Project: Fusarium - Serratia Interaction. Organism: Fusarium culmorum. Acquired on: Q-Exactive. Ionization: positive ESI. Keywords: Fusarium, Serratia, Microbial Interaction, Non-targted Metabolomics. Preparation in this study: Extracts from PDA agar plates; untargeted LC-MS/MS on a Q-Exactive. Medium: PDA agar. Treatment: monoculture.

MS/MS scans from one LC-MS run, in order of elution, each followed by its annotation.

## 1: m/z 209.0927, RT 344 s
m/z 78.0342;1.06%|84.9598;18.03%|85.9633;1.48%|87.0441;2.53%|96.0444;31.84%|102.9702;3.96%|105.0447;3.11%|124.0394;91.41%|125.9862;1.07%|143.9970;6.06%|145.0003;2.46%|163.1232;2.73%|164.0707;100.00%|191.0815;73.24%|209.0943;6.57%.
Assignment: Likely formula C10H12N2O3 ([M+H]+, ion C10H13N2O3+). (p = 0.73).
Annotated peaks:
m/z 96.0444 C5H6NO+ (C5H7NO2 lost)
m/z 124.0394 C6H6NO2+ (C4H7NO lost)
m/z 164.0707 C9H10NO2+ (CH3NO lost)
m/z 191.0815 C10H11N2O2+ (H2O lost)
m/z 209.0943 precursor

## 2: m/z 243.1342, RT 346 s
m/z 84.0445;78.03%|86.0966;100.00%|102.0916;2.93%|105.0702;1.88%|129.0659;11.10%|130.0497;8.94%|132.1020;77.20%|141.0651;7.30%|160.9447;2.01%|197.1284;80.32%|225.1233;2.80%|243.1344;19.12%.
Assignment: Likely formula C11H18N2O4 ([M+H]+, ion C11H19N2O4+). Class: Carboxylic acids and derivatives. (p = 0.83).
Annotated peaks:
m/z 84.0445 C4H6NO+ (C7H13NO3 lost)
m/z 86.0966 C5H12N+ (C6H7NO4 lost)
m/z 129.0659 C5H9N2O2+ (C6H10O2 lost)
m/z 130.0497 C5H8NO3+ (C6H11NO lost)
m/z 132.1020 C6H14NO2+ (C5H5NO2 lost)
m/z 141.0651 C6H9N2O2+ (C5H10O2 lost)
m/z 197.1284 C10H17N2O2+ (CH2O2 lost)
m/z 243.1344 precursor
Chance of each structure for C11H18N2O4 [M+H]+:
3-(5-butan-2-yl-3,6-dioxopiperazin-2-yl)propanoic acid, CCC(C)C1NC(=O)C(CCC(=O)O)NC1=O, p=0.07
PyroglutamylIsoleucine, CCC(C)C(NC(=O)C1CCC(=O)N1)C(=O)O, p=0.06
Pyroglutamylleucine, CC(C)CC(NC(=O)C1CCC(=O)N1)C(=O)O, p=0.05
not listed, p=0.82

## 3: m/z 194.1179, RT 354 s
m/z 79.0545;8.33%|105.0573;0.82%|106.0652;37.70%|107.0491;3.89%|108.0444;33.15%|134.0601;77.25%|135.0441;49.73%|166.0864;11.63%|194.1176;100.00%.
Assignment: Likely formula C11H15NO2 ([M+H]+, ion C11H16NO2+). (p = 1.00).
Annotated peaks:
m/z 79.0545 C6H7+ (C5H9NO2 lost)
m/z 106.0652 C7H8N+ (C4H8O2 lost)
m/z 107.0491 C7H7O+ (C4H9NO lost)
m/z 108.0444 C6H6NO+ (C5H10O lost)
m/z 134.0601 C8H8NO+ (C3H8O lost)
m/z 135.0441 C8H7O2+ (C3H9N lost)
m/z 166.0864 C9H12NO2+ (C2H4 lost)
m/z 194.1176 precursor

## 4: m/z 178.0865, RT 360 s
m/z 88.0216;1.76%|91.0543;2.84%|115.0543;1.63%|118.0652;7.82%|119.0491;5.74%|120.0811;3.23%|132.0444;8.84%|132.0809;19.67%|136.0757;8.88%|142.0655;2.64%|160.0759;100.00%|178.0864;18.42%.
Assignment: Likely formula C10H11NO2 ([M+H]+, ion C10H12NO2+). (p = 0.89).
Annotated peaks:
m/z 118.0652 C8H8N+ (C2H4O2 lost)
m/z 119.0491 C8H7O+ (C2H5NO lost)
m/z 132.0444 C8H6NO+ (C2H6O lost)
m/z 132.0809 C9H10N+ (CH2O2 lost)
m/z 136.0757 C8H10NO+ (C2H2O lost)
m/z 160.0759 C10H10NO+ (H2O lost)
m/z 178.0864 precursor
Chance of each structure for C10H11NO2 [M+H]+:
3-(2-hydroxyethyl)-1,3-dihydroindol-2-one, O=C1Nc2ccccc2C1CCO, p=0.09
3-hydroxy-1,3,4,5-tetrahydro-1-benzazepin-2-one, O=C1Nc2ccccc2CCC1O, p=0.08
3a-Hydroxyfuroindoline, OC12CCOC1Nc1ccccc12, p=0.04
CC1c2ccccc2NC(=O)C1O (in silico), p=0.03
not listed, p=0.76

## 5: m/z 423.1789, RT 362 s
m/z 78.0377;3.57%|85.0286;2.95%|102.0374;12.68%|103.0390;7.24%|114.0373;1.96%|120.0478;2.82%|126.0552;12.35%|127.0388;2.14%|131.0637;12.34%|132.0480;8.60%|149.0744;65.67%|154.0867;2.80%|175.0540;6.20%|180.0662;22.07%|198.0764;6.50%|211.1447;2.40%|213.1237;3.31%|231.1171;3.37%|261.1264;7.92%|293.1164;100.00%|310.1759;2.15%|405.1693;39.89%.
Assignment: Likely formula C17H30N2O8S ([M+H]+, ion C17H31N2O8S+). (p = 0.99).
Annotated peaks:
m/z 102.0374 C4H8NS+
m/z 103.0390 C4H7O3+
m/z 126.0552 C6H8NO2+
m/z 131.0637 C5H11N2S+
m/z 132.0480 C5H10NOS+
m/z 149.0744 C5H13N2OS+
m/z 180.0662 C9H10NO3+
m/z 198.0764 C9H12NO4+
m/z 261.1264 C11H21N2O3S+ (C6H10O5 lost)
m/z 293.1164 C11H21N2O5S+ (C6H10O3 lost)
m/z 405.1693 C17H29N2O7S+ (H2O lost)
Chance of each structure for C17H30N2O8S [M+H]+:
CC(C)(CO)C(O)C(=O)NCCC(=O)NCCSC(=O)CC(O)CCC(=O)O, p=0.11
CC(O)(CC(=O)O)CC(=O)SCCNC(=O)CCNC(=O)C(O)C(C)(C)CO (in silico), p=0.05
not listed, p=0.84

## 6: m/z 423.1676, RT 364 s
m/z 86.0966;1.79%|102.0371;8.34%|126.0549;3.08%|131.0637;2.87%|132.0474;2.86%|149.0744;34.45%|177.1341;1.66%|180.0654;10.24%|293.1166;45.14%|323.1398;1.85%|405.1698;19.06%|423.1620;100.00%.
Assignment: Unassigned.

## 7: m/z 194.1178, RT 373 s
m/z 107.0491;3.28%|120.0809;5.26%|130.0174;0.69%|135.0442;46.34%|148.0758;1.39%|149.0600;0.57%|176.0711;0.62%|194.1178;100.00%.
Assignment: The ion is C11H16NO2+. (p = 0.99).
Annotated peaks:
m/z 107.0491 C7H7O+ (C4H9NO lost)
m/z 120.0809 C8H10N+ (C3H6O2 lost)
m/z 135.0442 C8H7O2+ (C3H9N lost)
m/z 194.1178 precursor
Chance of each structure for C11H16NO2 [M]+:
(4-carboxyphenyl)methyl-trimethylazanium, C[N+](C)(C)Cc1ccc(C(=O)O)cc1, p=0.15
C[N+](C)(C)CC(=O)c1ccc(O)cc1 (in silico), p=0.07
not listed, p=0.78

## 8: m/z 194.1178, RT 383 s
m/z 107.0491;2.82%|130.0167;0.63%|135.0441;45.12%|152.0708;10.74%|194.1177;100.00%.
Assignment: The ion is C11H16NO2+. (p = 1.00).
Annotated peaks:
m/z 107.0491 C7H7O+ (C4H9NO lost)
m/z 135.0441 C8H7O2+ (C3H9N lost)
m/z 152.0708 C8H10NO2+ (C3H6 lost)
m/z 194.1177 precursor
Chance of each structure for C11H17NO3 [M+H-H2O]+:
isoproterenol, CC(C)NCC(O)c1ccc(O)c(O)c1, p=0.25
not listed, p=0.75

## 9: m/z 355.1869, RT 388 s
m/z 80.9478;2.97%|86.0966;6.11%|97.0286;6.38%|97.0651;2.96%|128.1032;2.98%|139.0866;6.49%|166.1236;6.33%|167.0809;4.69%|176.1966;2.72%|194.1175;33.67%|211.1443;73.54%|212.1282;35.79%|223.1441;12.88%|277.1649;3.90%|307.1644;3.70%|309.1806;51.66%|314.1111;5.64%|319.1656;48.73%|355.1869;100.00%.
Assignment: Likely formula C17H26N2O6 ([M+H]+, ion C17H27N2O6+). (p = 0.83).
Annotated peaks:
m/z 86.0966 C5H12N+
m/z 97.0286 C5H5O2+
m/z 97.0651 C6H9O+
m/z 139.0866 C7H11N2O+
m/z 166.1236 C10H16NO+ (C7H11NO5 lost)
m/z 167.0809 C8H11N2O2+ (C9H16O4 lost)
m/z 194.1175 C11H16NO2+ (C6H11NO4 lost)
m/z 211.1443 C11H19N2O2+ (C6H8O4 lost)
m/z 212.1282 C11H18NO3+ (C6H9NO3 lost)
m/z 223.1441 C12H19N2O2+ (C5H8O4 lost)
m/z 277.1649 C13H25O6+ (C4H2N2 lost)
m/z 307.1644 C16H23N2O4+ (CH4O2 lost)
m/z 309.1806 C16H25N2O4+ (CH2O2 lost)
m/z 319.1656 C17H23N2O4+ (2 H2O lost)
m/z 355.1869 precursor
Chance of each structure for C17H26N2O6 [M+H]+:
CC(C)CC1C(=O)N2CCCC2C2(O)OC(C(=O)O)(C(C)C)C(=O)N12, p=0.27
not listed, p=0.73

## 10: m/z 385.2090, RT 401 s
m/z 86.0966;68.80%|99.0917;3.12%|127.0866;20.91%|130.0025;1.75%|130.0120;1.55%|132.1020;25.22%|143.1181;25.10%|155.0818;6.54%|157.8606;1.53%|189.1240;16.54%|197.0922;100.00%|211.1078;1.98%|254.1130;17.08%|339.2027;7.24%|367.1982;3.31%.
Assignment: Likely formula C17H28N4O6 ([M+H]+, ion C17H29N4O6+). (p = 0.96).
Annotated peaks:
m/z 86.0966 C5H12N+
m/z 127.0866 C6H11N2O+
m/z 132.1020 C6H14NO2+
m/z 143.1181 C7H15N2O+
m/z 155.0818 C7H11N2O2+
m/z 189.1240 C8H17N2O3+ (C9H12N2O3 lost)
m/z 197.0922 C9H13N2O3+ (C8H16N2O3 lost)
m/z 254.1130 C11H16N3O4+ (C6H13NO2 lost)
m/z 339.2027 C16H27N4O4+ (CH2O2 lost)

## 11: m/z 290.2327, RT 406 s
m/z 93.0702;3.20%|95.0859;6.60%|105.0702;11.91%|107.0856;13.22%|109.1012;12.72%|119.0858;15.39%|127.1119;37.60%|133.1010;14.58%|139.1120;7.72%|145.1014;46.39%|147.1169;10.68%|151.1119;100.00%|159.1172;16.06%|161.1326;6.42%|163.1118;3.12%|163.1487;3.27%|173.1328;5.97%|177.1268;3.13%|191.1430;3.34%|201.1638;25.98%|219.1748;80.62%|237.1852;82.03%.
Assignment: Likely formula C15H28O4 ([M+NH4]+, ion C15H32NO4+). (p = 0.95).
Annotated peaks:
m/z 95.0859 C7H11+ (C8H21NO4 lost)
m/z 105.0702 C8H9+ (C7H23NO4 lost)
m/z 107.0856 C8H11+ (C7H21NO4 lost)
m/z 109.1012 C8H13+ (C7H19NO4 lost)
m/z 119.0858 C9H11+ (C6H21NO4 lost)
m/z 127.1119 C8H15O+ (C7H17NO3 lost)
m/z 133.1010 C10H13+ (C5H19NO4 lost)
m/z 139.1120 C9H15O+ (C6H17NO3 lost)
m/z 145.1014 C11H13+ (C4H19NO4 lost)
m/z 147.1169 C11H15+ (C4H17NO4 lost)
m/z 151.1119 C10H15O+ (C5H17NO3 lost)
m/z 159.1172 C12H15+ (C3H17NO4 lost)
m/z 161.1326 C12H17+ (C3H15NO4 lost)
m/z 173.1328 C13H17+ (C2H15NO4 lost)
m/z 201.1638 C15H21+ (H11NO4 lost)
m/z 219.1748 C15H23O+ (H9NO3 lost)
m/z 237.1852 C15H25O2+ (2 H2O + NH3 lost)

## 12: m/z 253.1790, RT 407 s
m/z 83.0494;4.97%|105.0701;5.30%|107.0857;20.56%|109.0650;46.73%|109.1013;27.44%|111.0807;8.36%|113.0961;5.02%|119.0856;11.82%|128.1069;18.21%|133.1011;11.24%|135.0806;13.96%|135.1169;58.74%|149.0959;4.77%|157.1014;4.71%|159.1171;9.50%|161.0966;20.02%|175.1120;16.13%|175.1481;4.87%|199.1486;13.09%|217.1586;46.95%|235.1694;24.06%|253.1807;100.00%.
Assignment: Likely formula C15H24O3 ([M+H]+, ion C15H25O3+). (p = 0.94).
Annotated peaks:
m/z 83.0494 C5H7O+ (C10H18O2 lost)
m/z 105.0701 C8H9+ (C7H16O3 lost)
m/z 107.0857 C8H11+ (C7H14O3 lost)
m/z 109.0650 C7H9O+ (C8H16O2 lost)
m/z 109.1013 C8H13+ (C7H12O3 lost)
m/z 111.0807 C7H11O+ (C8H14O2 lost)
m/z 113.0961 C7H13O+ (C8H12O2 lost)
m/z 119.0856 C9H11+ (C6H14O3 lost)
m/z 133.1011 C10H13+ (C5H12O3 lost)
m/z 135.0806 C9H11O+ (C6H14O2 lost)
m/z 135.1169 C10H15+ (C5H10O3 lost)
m/z 149.0959 C10H13O+ (C5H12O2 lost)
m/z 157.1014 C12H13+ (C3H12O3 lost)
m/z 159.1171 C12H15+ (C3H10O3 lost)
m/z 175.1120 C12H15O+ (C3H10O2 lost)
m/z 175.1481 C13H19+ (C2H6O3 lost)
m/z 199.1486 C15H19+ (3 H2O lost)
m/z 217.1586 C15H21O+ (2 H2O lost)
m/z 235.1694 C15H23O2+ (H2O lost)
m/z 253.1807 precursor

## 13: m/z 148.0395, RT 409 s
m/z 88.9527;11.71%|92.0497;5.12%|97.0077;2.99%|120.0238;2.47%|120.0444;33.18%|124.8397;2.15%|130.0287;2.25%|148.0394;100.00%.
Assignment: Likely formula C8H5NO2 ([M+H]+, ion C8H6NO2+). (p = 0.97).
Annotated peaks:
m/z 92.0497 C6H6N+ (C2O2 lost)
m/z 120.0444 C7H6NO+ (CO lost)
m/z 148.0394 precursor
Chance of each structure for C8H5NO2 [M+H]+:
Isatin, O=C1C(O)=Nc2ccccc21, p=0.38
not listed, p=0.62

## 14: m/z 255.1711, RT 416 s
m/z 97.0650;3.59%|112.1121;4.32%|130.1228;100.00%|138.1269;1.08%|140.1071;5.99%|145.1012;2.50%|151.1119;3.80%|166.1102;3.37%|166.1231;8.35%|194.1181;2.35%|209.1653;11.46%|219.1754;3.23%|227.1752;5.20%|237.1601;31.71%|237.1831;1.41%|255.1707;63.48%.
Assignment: Likely formula C13H22N2O3 ([M+H]+, ion C13H23N2O3+). Class: Carboxylic acids and derivatives. (p = 0.77).
Annotated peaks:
m/z 112.1121 C7H14N+ (C6H9NO3 lost)
m/z 130.1228 C7H16NO+ (C6H7NO2 lost)
m/z 140.1071 C8H14NO+ (C5H9NO2 lost)
m/z 166.1231 C10H16NO+ (C3H7NO2 lost)
m/z 209.1653 C12H21N2O+ (CH2O2 lost)
m/z 227.1752 C12H23N2O2+ (CO lost)
m/z 237.1601 C13H21N2O2+ (H2O lost)
m/z 255.1707 precursor

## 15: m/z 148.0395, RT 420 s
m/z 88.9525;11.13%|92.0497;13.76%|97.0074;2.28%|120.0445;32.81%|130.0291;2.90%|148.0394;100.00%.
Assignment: Likely formula C8H5NO2 ([M+H]+, ion C8H6NO2+). (p = 0.97).
Annotated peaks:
m/z 92.0497 C6H6N+ (C2O2 lost)
m/z 120.0445 C7H6NO+ (CO lost)
m/z 148.0394 precursor
Chance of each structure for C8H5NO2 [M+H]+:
Isatin, O=C1C(O)=Nc2ccccc21, p=0.38
not listed, p=0.62

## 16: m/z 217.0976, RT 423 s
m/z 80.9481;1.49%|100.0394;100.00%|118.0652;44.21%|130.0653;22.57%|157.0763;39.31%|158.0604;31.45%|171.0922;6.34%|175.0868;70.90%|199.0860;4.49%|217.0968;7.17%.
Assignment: The ion is C12H13N2O2+. Class: Indoles and derivatives. (p = 1.00).
Annotated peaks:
m/z 100.0394 C4H6NO2+ (C8H7N lost)
m/z 118.0652 C8H8N+ (C4H5NO2 lost)
m/z 130.0653 C9H8N+ (C3H5NO2 lost)
m/z 157.0763 C10H9N2+ (C2H4O2 lost)
m/z 158.0604 C10H8NO+ (C2H5NO lost)
m/z 171.0922 C11H11N2+ (CH2O2 lost)
m/z 175.0868 C10H11N2O+ (C2H2O lost)
m/z 199.0860 C12H11N2O+ (H2O lost)
m/z 217.0968 precursor

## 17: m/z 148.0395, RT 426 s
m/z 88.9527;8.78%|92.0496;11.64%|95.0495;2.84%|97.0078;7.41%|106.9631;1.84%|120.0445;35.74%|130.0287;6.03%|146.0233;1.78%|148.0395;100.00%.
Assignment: The ion is C8H6NO2+. (p = 1.00).
Annotated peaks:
m/z 92.0496 C6H6N+ (C2O2 lost)
m/z 120.0445 C7H6NO+ (CO lost)
m/z 148.0395 precursor

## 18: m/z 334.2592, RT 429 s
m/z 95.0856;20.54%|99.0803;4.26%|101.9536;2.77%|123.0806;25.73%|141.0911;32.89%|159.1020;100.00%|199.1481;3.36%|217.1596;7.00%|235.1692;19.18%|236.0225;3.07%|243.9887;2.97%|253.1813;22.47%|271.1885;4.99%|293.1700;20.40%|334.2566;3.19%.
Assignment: The ion is C17H36NO5+. (p = 0.96).
Annotated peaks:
m/z 95.0856 C7H11+
m/z 99.0803 C6H11O+
m/z 123.0806 C8H11O+
m/z 141.0911 C8H13O2+ (C9H23NO3 lost)
m/z 159.1020 C8H15O3+ (C9H21NO2 lost)
m/z 217.1596 C15H21O+ (C2H15NO4 lost)
m/z 235.1692 C15H23O2+ (C2H13NO3 lost)
m/z 253.1813 C15H25O3+ (C2H11NO2 lost)
m/z 334.2566 precursor

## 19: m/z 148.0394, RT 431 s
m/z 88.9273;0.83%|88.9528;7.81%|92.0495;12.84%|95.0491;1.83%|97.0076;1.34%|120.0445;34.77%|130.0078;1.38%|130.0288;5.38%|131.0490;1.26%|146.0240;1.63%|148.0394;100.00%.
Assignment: The ion is C8H6NO2+. (p = 1.00).
Annotated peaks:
m/z 92.0495 C6H6N+ (C2O2 lost)
m/z 120.0445 C7H6NO+ (CO lost)
m/z 148.0394 precursor

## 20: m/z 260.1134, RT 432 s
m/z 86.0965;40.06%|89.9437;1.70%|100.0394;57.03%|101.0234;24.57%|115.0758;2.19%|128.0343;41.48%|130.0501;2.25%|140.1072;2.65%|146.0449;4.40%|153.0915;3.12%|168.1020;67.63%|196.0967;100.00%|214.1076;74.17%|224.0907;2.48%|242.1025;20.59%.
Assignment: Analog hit: 2-(3-carboxypropanoylamino)-3-methylpentanoic acid | CCC(C)C(N=C(O)CCC(=O)O)C(=O)O | [M+H]+ | delta +27.9949 | +CO. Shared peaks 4, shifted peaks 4. Likely C11H17NO6, observed as [M+H]+. The formula is firmer than the structure.
Annotated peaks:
m/z 86.0965 C5H12N+ (C6H6O6 lost)
m/z 100.0394 C4H6NO2+ (C7H12O4 lost)
m/z 101.0234 C4H5O3+ (C7H13NO3 lost)
m/z 115.0758 C6H11O2+ (C5H7NO4 lost)
m/z 128.0343 C5H6NO3+ (C6H12O3 lost)
m/z 146.0449 C5H8NO4+ (C6H10O2 lost)
m/z 168.1020 C9H14NO2+ (C2H4O4 lost)
m/z 196.0967 C10H14NO3+ (CH2O2 + H2O lost)
m/z 214.1076 C10H16NO4+ (CH2O2 lost)
m/z 242.1025 C11H16NO5+ (H2O lost)

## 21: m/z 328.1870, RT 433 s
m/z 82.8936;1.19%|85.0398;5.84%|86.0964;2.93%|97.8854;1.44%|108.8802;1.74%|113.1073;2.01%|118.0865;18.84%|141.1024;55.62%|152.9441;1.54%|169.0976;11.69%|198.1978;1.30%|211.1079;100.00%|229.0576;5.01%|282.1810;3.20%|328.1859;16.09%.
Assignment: Likely formula C15H25N3O5 ([M+H]+, ion C15H26N3O5+). Class: Carboxylic acids and derivatives. (p = 0.99).
Annotated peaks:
m/z 85.0398 C3H5N2O+
m/z 118.0865 C5H12NO2+
m/z 141.1024 C7H13N2O+ (C8H13NO4 lost)
m/z 169.0976 C8H13N2O2+ (C7H13NO3 lost)
m/z 211.1079 C10H15N2O3+ (C5H11NO2 lost)
m/z 328.1859 precursor
Chance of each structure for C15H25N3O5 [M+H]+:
CC(C)CC1NC(=O)C(CC(=O)NC(C(=O)O)C(C)C)NC1=O (in silico), p=0.13
CC(C)C(NC(=O)CCC1NC(=O)C(C(C)C)NC1=O)C(=O)O (in silico), p=0.04
not listed, p=0.83

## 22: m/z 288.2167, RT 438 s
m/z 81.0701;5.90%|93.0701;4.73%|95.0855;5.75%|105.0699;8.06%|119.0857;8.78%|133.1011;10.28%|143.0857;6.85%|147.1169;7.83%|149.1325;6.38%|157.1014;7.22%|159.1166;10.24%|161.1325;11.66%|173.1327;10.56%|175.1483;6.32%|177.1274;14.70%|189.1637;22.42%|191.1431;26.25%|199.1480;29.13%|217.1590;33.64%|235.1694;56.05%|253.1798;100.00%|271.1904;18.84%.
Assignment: The ion is C15H30NO4+. Class: Prenol lipids. (p = 1.00).
Annotated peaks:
m/z 81.0701 C6H9+
m/z 93.0701 C7H9+ (C8H21NO4 lost)
m/z 95.0855 C7H11+ (C8H19NO4 lost)
m/z 105.0699 C8H9+ (C7H21NO4 lost)
m/z 119.0857 C9H11+ (C6H19NO4 lost)
m/z 133.1011 C10H13+ (C5H17NO4 lost)
m/z 143.0857 C11H11+ (C4H19NO4 lost)
m/z 147.1169 C11H15+ (C4H15NO4 lost)
m/z 149.1325 C11H17+ (C4H13NO4 lost)
m/z 157.1014 C12H13+ (C3H17NO4 lost)
m/z 159.1166 C12H15+ (C3H15NO4 lost)
m/z 161.1325 C12H17+ (C3H13NO4 lost)
m/z 173.1327 C13H17+ (C2H13NO4 lost)
m/z 175.1483 C13H19+ (C2H11NO4 lost)
m/z 177.1274 C12H17O+ (C3H13NO3 lost)
m/z 189.1637 C14H21+ (CH9NO4 lost)
m/z 191.1431 C13H19O+ (C2H11NO3 lost)
m/z 199.1480 C15H19+ (H11NO4 lost)
m/z 217.1590 C15H21O+ (H9NO3 lost)
m/z 235.1694 C15H23O2+ (2 H2O + NH3 lost)
m/z 253.1798 C15H25O3+ (H2O + NH3 lost)
m/z 271.1904 C15H27O4+ (NH3 lost)

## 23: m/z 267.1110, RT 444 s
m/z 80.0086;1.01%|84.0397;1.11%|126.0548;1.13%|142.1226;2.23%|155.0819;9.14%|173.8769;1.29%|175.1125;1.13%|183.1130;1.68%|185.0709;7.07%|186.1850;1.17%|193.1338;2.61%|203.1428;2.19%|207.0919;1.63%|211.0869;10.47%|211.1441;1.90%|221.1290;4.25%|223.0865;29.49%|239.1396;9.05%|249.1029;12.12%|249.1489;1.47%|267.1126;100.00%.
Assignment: Unknown.

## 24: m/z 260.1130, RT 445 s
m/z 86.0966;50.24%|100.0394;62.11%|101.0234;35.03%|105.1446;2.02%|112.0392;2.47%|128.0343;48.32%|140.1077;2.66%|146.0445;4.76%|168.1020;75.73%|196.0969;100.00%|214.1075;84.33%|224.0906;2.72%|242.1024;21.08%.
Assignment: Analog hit: 2-(3-carboxypropanoylamino)-3-methylpentanoic acid | CCC(C)C(N=C(O)CCC(=O)O)C(=O)O | [M+H]+ | delta +27.9949 | +CO. 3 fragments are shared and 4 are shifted. So [M+H]+ of C11H17NO6. The formula is firmer than the structure.
Annotated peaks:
m/z 86.0966 C5H12N+ (C6H6O6 lost)
m/z 100.0394 C4H6NO2+ (C7H12O4 lost)
m/z 101.0234 C4H5O3+ (C7H13NO3 lost)
m/z 128.0343 C5H6NO3+ (C6H12O3 lost)
m/z 146.0445 C5H8NO4+ (C6H10O2 lost)
m/z 168.1020 C9H14NO2+ (C2H4O4 lost)
m/z 196.0969 C10H14NO3+ (CH2O2 + H2O lost)
m/z 214.1075 C10H16NO4+ (CH2O2 lost)
m/z 242.1024 C11H16NO5+ (H2O lost)

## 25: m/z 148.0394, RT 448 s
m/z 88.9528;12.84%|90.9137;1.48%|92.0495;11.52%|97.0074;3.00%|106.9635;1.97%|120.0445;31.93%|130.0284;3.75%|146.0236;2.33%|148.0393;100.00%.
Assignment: Likely formula C8H5NO2 ([M+H]+, ion C8H6NO2+). (p = 0.97).
Annotated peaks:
m/z 92.0495 C6H6N+ (C2O2 lost)
m/z 120.0445 C7H6NO+ (CO lost)
m/z 148.0393 precursor
Chance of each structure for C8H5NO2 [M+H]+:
Isatin, O=C1C(O)=Nc2ccccc21, p=0.38
not listed, p=0.62
